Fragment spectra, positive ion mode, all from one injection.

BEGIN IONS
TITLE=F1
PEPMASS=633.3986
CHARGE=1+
189.028 6
203.175 6
209.184 6
353.259 6
425.338 9
426.344 9
435.327 6 C30H43O2+
471.348 100 C30H47O4+
472.352 47
473.343 12 C33H45O2+
END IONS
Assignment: Ion formula C36H57O9+; adduct and structure open. Confidence 0.97. RT = 5.4 min

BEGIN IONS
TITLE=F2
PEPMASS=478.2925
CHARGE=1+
184.074 7 C5H15NO4P+
239.094 7
245.221 8
306.280 15 C20H36NO+
317.140 8
337.274 100 C21H37O3+
338.276 11
387.322 7
400.117 6
431.270 8
END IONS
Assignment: Ion formula C23H45NO7P+; adduct and structure open. Confidence 0.99. RT = 6.2 min

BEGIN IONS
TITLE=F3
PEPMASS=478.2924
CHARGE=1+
184.075 4
191.101 3
237.150 4
263.238 7
306.274 20
316.994 3
337.273 100 C21H37O3+
338.274 18
368.339 4
401.313 4
END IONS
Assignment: Fragments are those of a lysophosphatidylethanolamine. Mass fits LPE 18:2, C23H44NO7P, as [M+H]+. RT = 6.3 min

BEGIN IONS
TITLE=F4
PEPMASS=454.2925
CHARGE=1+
193.116 9
229.101 9
242.170 9
244.095 9 C7H19NO6P+
282.281 20
291.121 11
313.193 13
313.275 100 C19H37O3+
314.282 32
315.284 11
END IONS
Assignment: lysophosphatidylethanolamine; LPE 16:0; C21H44NO7P; [M+H]+. The spectrum gives chain length, not branching or attachment site. RT = 6.5 min

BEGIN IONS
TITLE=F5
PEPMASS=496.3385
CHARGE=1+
184.073 100 C5H15NO4P+
185.073 12
185.106 5
255.090 3
313.269 16
341.283 4
419.248 4
437.209 4
478.336 6
496.337 4 C24H51NO7P+ (precursor)
END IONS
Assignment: Ion formula C24H51NO7P+; adduct and structure open. Confidence 0.99. RT = 6.5 min

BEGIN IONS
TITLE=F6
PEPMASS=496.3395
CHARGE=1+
184.073 100 C5H15NO4P+
185.081 6 C9H13O4+
187.112 3
258.111 9 C8H21NO6P+
265.248 3
313.270 13
363.955 3
419.253 3
478.326 14
END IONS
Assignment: Ion formula C24H51NO7P+; adduct and structure open. Class: Glycerophospholipids. Confidence 1.00. RT = 6.5 min

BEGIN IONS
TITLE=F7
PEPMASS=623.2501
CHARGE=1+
499.210 11
517.222 13
529.226 16
545.215 100
546.221 28
573.213 48 C34H29N4O5+ (loss of CH6O2)
574.214 10
605.237 73 C35H33N4O6+ (loss of H2O)
606.244 37 C35H34N4O6+•
623.250 47 C35H35N4O7+ (precursor)
END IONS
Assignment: C35H35N4O7+; most likely C35H34N4O7 as [M+H]+. No structure assigned. Confidence 0.97. RT = 7.5 min

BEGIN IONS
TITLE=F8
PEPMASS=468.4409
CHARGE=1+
212.154 11
245.121 9
260.145 14
263.809 9
307.016 9
311.295 39 C20H39O2+
329.320 11
368.350 100 C23H46NO2+
369.357 17
466.253 36
END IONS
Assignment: Ion formula C29H58NO3+; adduct and structure open. Confidence 0.91. RT = 8.0 min

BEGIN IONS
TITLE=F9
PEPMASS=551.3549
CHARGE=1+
185.081 27 C9H13O4+
186.085 10
379.210 35 C19H32NaO6+
380.207 14
437.219 10
439.228 30 C21H36NaO8+
491.336 58
492.334 12
549.338 11
551.353 100 C29H52NaO8+ (precursor)
END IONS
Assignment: C29H52NaO8+; most likely C29H52O8 as [M+Na]+. No structure assigned. Confidence 0.94. RT = 9.0 min

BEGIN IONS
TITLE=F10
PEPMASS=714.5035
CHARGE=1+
352.184 17
366.230 22 C21H35O3P+•
370.185 21
393.205 16 C18H34O7P+
482.301 16 C26H45NO5P+
573.487 100 C37H65O4+
574.490 26
575.497 44
577.517 20 C37H69O4+
655.474 16
END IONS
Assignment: Fragments are those of a phosphatidylethanolamine. Mass fits PE 34:3, C39H72NO8P, as [M+H]+. RT = 9.0 min

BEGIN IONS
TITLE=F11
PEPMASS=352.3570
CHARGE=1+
270.279 100 C17H36NO+ (loss of C6H10)
271.282 18
352.356 16 C23H46NO+ (precursor)
END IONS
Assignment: C23H46NO+; most likely C23H45NO as [M+H]+. No structure assigned. Confidence 0.91. RT = 9.3 min.
Chance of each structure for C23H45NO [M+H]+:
N-cyclohexylheptadecanamide, CCCCCCCCCCCCCCCCC(=O)NC1CCCCC1: 0.25
CCCCCCCCCCCCCCCC(=O)N(C)C1CCCCC1 (in silico): 0.04
other: 0.71

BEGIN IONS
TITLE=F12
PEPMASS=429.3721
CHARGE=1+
175.110 27
177.090 50
187.111 27 C13H15O+
191.107 90 C12H15O2+
201.126 31
205.122 100 C13H17O2+
219.137 83 C14H19O2+
233.153 32 C15H21O2+
289.219 22
429.372 31 C29H49O2+ (precursor)
END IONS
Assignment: Ion formula C29H49O2+; adduct and structure open. Confidence 0.91. RT = 10.0 min.
Chance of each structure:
Cc1c(C)c2c(c(C)c1O)C=CC(C)(CCCC(C)CCCC(C)CCCC(C)C)O2 as [M+H]+: 0.14
Tocopherylquinone, CC1=C(C)C(=O)C(CCC(C)(O)CCCC(C)CCCC(C)CCCC(C)C)=C(C)C1=O as [M+H-H2O]+: 0.04
other: 0.82

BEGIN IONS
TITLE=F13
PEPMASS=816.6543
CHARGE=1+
262.253 29 C18H32N+
280.263 24 C18H34NO+
298.276 14
398.360 12
480.332 12
618.574 22 C44H74O+•
636.592 100 C40H78NO4+
637.594 38
654.603 23 C40H80NO5+
814.440 29
END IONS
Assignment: C46H90NO10+; most likely C46H89NO10 as [M+H]+. No structure assigned. Confidence 0.92. RT = 10.9 min

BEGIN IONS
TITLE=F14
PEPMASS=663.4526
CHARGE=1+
383.139 5 C22H24O4P+
439.203 21 C26H32O4P+
440.205 6
495.265 100 C30H40O4P+
496.267 33
497.274 6
551.328 65 C34H48O4P+
552.332 25
607.390 16 C38H56O4P+ (loss of C4H8)
608.389 6
END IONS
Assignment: [M+H]+, C42H63O4P, CC(C)(C)c1ccc(OP(=O)(Oc2ccc(C(C)(C)C)cc2C(C)(C)C)Oc2ccc(C(C)(C)C)cc2C(C)(C)C)c(C(C)(C)C)c1, Tris(2,4-di-tert-butylphenyl)phosphate [level 2]. RT = 11.3 min

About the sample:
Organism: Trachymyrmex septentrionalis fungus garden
Mass spectrometer: maXis
Method: C18 reversed phase, ESI, maXis Q-TOF
Material: fungus garden
Extract: dichloromethane/methanol
Data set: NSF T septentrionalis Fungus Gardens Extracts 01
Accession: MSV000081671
